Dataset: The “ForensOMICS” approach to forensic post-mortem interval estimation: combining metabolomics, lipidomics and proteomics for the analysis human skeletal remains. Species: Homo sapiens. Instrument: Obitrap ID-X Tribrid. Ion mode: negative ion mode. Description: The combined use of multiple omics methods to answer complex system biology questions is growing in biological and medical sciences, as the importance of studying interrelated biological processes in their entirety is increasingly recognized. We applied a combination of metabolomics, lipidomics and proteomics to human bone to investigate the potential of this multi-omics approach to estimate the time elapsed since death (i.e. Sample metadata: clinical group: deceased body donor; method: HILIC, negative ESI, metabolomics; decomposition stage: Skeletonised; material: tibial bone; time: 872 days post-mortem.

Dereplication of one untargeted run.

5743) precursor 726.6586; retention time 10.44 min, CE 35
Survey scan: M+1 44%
112.9850 41
255.2319 30
267.2324 94 C17H31O2-
281.2480 29
380.3880 67 C25H50NO-
381.3729 56 C25H49O2-
406.4048 34
422.3987 43 C27H52NO2-
424.4146 90 C27H54NO2-
431.7418 19
436.4143 91 C28H54NO2-
447.8423 19
464.7048 19
482.1164 18
599.8077 23
624.6670 19
644.6340 39
680.6522 999 C43H86NO4- (loss of CH2O2)
Interpretation: Composition C44H88NO6-; not identified further. Likely class: Sphingolipids.

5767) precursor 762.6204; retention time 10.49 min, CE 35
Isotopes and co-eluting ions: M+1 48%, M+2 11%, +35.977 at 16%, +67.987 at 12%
98.0365 23
105.9369 24
110.9750 33
112.9849 999 C2H2NaO4-
131.9125 30
174.1940 39
259.1081 47
Interpretation: Composition C44H85NNaO7-; not identified further. Another ion of the same compound would help confirm this.

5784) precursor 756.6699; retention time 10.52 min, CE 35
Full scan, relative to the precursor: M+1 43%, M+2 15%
131.8717 28
163.1117 31
163.9133 25
262.7392 30
296.9588 30
337.3463 36
363.3593 33
365.3768 103 C25H49O-
393.3732 35
404.7033 33
405.2412 29
411.3817 72 C26H51O3-
454.4234 66 C28H56NO3-
466.4240 33
578.3602 162
620.4073 88
710.4570 207
710.6643 999 C44H88NO5- (loss of CH2O2)
Interpretation: Composition C45H90NO7-; not identified further. Likely class: Sphingolipids.

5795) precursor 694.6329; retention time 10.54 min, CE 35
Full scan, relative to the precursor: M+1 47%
90.0719 14
209.9857 14
237.2206 63 C16H29O-
254.9107 13
263.2357 25
349.3455 56 C24H45O-
355.8674 13
366.3719 53 C24H48NO-
367.3563 47 C24H47O2-
392.3876 305 C26H50NO-
408.3819 31
474.4263 15
579.6062 14
600.6054 38
616.5992 25
618.6148 61 C41H80NO2- (loss of C2H4O3)
630.5180 16
648.6271 999 C42H82NO3- (loss of CH2O2)
Interpretation: Composition C43H84NO5-; not identified further. Likely class: Sphingolipids.

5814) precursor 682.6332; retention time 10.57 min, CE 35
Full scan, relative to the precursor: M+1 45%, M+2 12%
97.1243 123
102.9890 101
224.1756 143
273.8981 111
378.3721 166 C25H48NO-
402.9880 115
529.7832 101
539.6615 118
573.5402 102
604.9205 111
636.6270 999 C41H82NO3- (loss of CH2O2)
650.8510 108
Interpretation: Composition C42H84NO5-; not identified further. Likely class: Sphingolipids.

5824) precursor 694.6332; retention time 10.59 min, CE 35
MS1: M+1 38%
82.0036 51
119.0266 52
239.2367 61 C16H31O-
243.2889 64
392.3881 230 C26H50NO-
602.6270 68
650.6415 999 C42H84NO3- (loss of CO2)
Interpretation: Composition C43H84NO5-; not identified further.

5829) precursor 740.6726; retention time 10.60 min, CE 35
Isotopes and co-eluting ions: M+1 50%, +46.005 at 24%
95.0499 38
367.3557 95 C24H47O2-
408.3824 118 C26H50NO2-
422.3972 121 C27H52NO2-
459.9698 87
532.9269 87
694.6687 999 C44H88NO4- (loss of CH2O2)
712.1685 101
729.8262 82
Interpretation: Composition C45H90NO6-; not identified further.

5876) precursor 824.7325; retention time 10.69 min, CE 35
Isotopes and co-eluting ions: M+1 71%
92.0582 38
138.1211 60
173.8573 60
227.2003 385 C14H27O2-
239.2369 71 C16H31O-
241.2160 999 C15H29O2-
290.7357 85
356.3130 79
431.3299 75 C31H43O-
479.4961 68
500.6959 76
536.5005 120 C34H66NO3-
540.2352 62
550.5219 87
760.5266 160
778.5370 657
778.7300 68
Interpretation: Composition C50H98NO7-; not identified further.

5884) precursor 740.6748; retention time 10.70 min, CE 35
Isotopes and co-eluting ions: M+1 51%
267.2312 104 C17H31O2-
295.2622 28
367.3557 20
377.3763 20
394.4034 36
395.3862 61
410.3981 42 C26H52NO2-
420.4180 38
422.3978 37
436.4128 54 C28H54NO2-
438.4288 113 C28H56NO2-
450.4295 138 C29H56NO2-
463.4067 21
597.7711 18
617.9246 24
658.6488 37
676.6577 23
694.6683 999 C44H88NO4- (loss of CH2O2)
Interpretation: Composition C45H90NO6-; not identified further. Likely class: Sphingolipids.

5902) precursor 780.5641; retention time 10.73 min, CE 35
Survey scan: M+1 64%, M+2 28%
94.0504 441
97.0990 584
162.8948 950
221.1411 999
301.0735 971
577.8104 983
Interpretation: No annotation.

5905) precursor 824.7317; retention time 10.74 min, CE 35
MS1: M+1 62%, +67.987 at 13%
94.0331 45
106.9326 72
112.8586 57
115.9917 60
128.1376 77
138.1497 62
227.1998 153 C14H27O2-
241.2159 999 C15H29O2-
336.7440 117
344.1880 89
416.7453 97
453.9857 87
512.9946 106
536.5027 142 C34H66NO3-
563.6906 114
762.5063 155
778.5376 900
778.7272 165 C49H96NO5- (loss of CH2O2)
Interpretation: Composition C50H98NO7-; not identified further. Likely class: Fatty Acyls.

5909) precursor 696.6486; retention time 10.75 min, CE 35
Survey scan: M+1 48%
141.1100 22
239.2369 23 C16H31O-
280.7716 22
321.2539 25
349.3445 58
357.1752 27
367.3565 86 C24H47O2-
392.3879 261 C26H50NO-
408.3821 42 C26H50NO2-
421.7334 23
517.4976 27
602.6216 110
618.6151 31 C41H80NO2- (loss of C2H6O3)
650.6436 999 C42H84NO3- (loss of CH2O2)
650.7057 34
Interpretation: C42H85NO3, [M+HCOO]-: Cer 42:0;O2 or an isomer (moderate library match). Sum composition; the individual chains are not resolved. Compound class: ceramide.

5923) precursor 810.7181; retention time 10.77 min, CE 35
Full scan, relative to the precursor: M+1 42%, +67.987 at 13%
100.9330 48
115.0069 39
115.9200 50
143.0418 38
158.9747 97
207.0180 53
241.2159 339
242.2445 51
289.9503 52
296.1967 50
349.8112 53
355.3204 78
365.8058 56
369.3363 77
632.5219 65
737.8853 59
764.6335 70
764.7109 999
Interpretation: No annotation.

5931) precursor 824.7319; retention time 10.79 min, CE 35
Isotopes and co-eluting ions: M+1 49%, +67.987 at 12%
132.0991 67
227.2001 243 C14H27O2-
241.2160 999 C15H29O2-
254.2553 64
271.9252 71
308.2622 64
377.2822 72 C27H37O-
441.8880 74
529.0071 76
536.5013 99 C34H66NO3-
562.9959 66
598.6201 72
619.3613 70
680.8511 77
760.5256 83
762.5018 101
778.5359 647
816.3752 122
Interpretation: Composition C50H98NO7-; not identified further. Likely class: Fatty Acyls.

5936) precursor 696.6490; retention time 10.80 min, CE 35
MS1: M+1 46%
82.9532 15
112.9031 17
184.2143 16
195.8893 17
232.2299 16
239.2363 24 C16H31O-
249.9922 17
349.3453 68 C24H45O-
358.7644 16
367.3560 88 C24H47O2-
377.2397 17
392.3876 242 C26H50NO-
408.3831 25 C26H50NO2-
602.6215 112
618.6182 29
650.6431 999 C42H84NO3- (loss of CH2O2)
650.7069 27
668.1729 16
Interpretation: C42H85NO3, [M+HCOO]-: Cer 42:0;O2 or an isomer (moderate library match). Only the total of carbons and double bonds is known. Class: ceramide.

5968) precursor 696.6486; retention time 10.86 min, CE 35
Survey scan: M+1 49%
188.1289 158 C9H18NO3-
192.9689 165
214.0550 145
247.2561 154
385.8062 165
390.6756 145
392.3882 412 C26H50NO-
478.3594 147
601.3726 150
602.6230 221 C41H80NO- (loss of C2H6O4)
650.6425 999 C42H84NO3- (loss of CH2O2)
Interpretation: Composition C43H86NO5-; not identified further. Likely class: Sphingolipids.

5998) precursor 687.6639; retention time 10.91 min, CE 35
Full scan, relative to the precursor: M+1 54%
132.1364 14
161.0696 14
199.1689 189 C12H23O2-
227.2001 237 C14H27O2-
237.2186 16
253.2158 136 C16H29O2-
255.2313 308 C16H31O2-
382.6755 17
509.3292 22
641.4217 21
687.6630 999 C46H87O3- precursor
Interpretation: Best formula C46H88O3 as [M-H]-; not identified further.

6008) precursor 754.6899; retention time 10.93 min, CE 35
129.1571 52
155.8874 57
156.9967 55
177.1285 55 C12H17O-
189.9227 71
281.2465 135 C18H33O2-
295.2625 103 C19H35O2-
328.9047 80
369.8746 73
409.4030 113 C27H53O2-
411.1798 69
424.4133 177 C27H54NO2-
688.4787 70
708.6841 999 C45H90NO4- (loss of CH2O2)
Interpretation: Composition C46H92NO6-; not identified further. Likely class: Sphingolipids.

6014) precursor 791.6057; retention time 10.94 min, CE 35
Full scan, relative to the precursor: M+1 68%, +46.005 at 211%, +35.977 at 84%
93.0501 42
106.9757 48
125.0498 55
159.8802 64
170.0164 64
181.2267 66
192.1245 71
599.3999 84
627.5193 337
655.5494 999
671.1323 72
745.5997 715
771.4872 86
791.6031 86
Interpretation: No annotation.

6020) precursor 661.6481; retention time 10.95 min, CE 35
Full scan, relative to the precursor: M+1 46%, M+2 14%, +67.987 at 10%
158.0246 25
199.1694 44 C12H23O2-
227.2004 430 C14H27O2-
255.2315 286 C16H31O2-
494.6794 20
615.3939 35
661.6484 999 C44H85O3- precursor
Interpretation: Formula C44H86O3 ([M-H]-), rings plus double bonds: 2. No structure assigned.

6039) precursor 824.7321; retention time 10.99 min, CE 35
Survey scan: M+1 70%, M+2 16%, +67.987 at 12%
98.1068 10
116.9875 11
143.9142 13
166.1478 15
244.0089 16
317.0989 17
323.3298 94 C22H43O-
365.3399 29
369.3352 72 C23H45O3-
412.3769 36
424.3773 24
723.7853 20
760.7224 18
778.5371 135
778.7261 999 C49H96NO5- (loss of CH2O2)
778.8106 27
Interpretation: Composition C50H98NO7-; not identified further. Likely class: Sphingolipids.

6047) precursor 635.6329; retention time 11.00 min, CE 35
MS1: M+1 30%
92.9761 96
199.1695 246 C12H23O2-
227.2004 687 C14H27O2-
242.2085 98
255.2316 226 C16H31O2-
311.3663 108 C22H47-
489.1423 116
635.6330 999 C42H83O3- precursor
Interpretation: C42H83O3- fits the precursor and fragments; [M-H]- of C42H84O3. Structure not assigned.

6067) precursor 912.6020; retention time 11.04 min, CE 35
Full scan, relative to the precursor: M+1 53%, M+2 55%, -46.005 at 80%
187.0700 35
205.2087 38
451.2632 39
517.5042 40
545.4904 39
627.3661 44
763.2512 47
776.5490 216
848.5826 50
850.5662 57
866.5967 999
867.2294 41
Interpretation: No confident match or formula.

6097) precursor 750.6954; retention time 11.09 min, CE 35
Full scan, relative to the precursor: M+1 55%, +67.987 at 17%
88.9173 69
90.0398 74
92.9851 71
108.0668 95 C3H10NO3-
113.0256 86
121.9397 91
154.1988 130
357.3292 183
364.3571 162 C24H46NO-
439.6783 163
525.2110 149
704.6901 999 C46H90NO3- (loss of CH2O2)
Interpretation: Composition C47H92NO5-; not identified further. Likely class: Sphingolipids.

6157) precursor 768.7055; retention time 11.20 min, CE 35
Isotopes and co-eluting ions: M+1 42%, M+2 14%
104.0379 50
112.9978 70
120.1119 57
126.9610 65
156.8081 79
503.2520 107
504.0473 93
722.6990 999 C46H92NO4- (loss of CH2O2)
Interpretation: Composition C47H94NO6-; not identified further.

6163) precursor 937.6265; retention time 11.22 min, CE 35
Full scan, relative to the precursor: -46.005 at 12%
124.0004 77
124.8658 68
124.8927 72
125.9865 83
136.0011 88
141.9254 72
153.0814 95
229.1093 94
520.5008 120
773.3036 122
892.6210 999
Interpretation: Unassigned.

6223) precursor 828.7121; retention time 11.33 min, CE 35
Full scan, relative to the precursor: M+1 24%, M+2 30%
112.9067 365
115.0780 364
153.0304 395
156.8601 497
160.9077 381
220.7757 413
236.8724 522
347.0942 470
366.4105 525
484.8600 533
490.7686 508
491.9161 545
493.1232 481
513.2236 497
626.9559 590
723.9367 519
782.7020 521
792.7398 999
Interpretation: Not annotated.

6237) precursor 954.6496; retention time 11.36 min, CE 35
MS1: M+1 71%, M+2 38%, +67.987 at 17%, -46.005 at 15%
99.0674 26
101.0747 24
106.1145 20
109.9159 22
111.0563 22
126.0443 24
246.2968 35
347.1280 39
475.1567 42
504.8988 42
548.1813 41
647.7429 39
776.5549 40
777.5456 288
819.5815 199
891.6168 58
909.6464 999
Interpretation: Unknown.

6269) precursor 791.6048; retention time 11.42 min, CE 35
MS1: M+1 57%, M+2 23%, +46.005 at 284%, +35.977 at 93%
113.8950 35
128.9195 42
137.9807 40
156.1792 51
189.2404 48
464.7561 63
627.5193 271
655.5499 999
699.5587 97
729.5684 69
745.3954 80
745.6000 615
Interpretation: Unknown.

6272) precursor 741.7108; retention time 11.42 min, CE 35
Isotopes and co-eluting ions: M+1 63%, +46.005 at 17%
88.0664 13
103.8609 15
128.0439 20
138.0014 19
169.2100 21
199.1692 203 C12H23O2-
220.2287 26
225.1850 35 C14H25O2-
227.2002 117 C14H27O2-
253.2160 66 C16H29O2-
255.2315 148 C16H31O2-
281.2467 81 C18H33O2-
296.0365 31
359.3639 25
741.7106 999 C50H93O3- precursor
Interpretation: Ion C50H93O3-; neutral C50H94O3, RDBE 4; structure open.
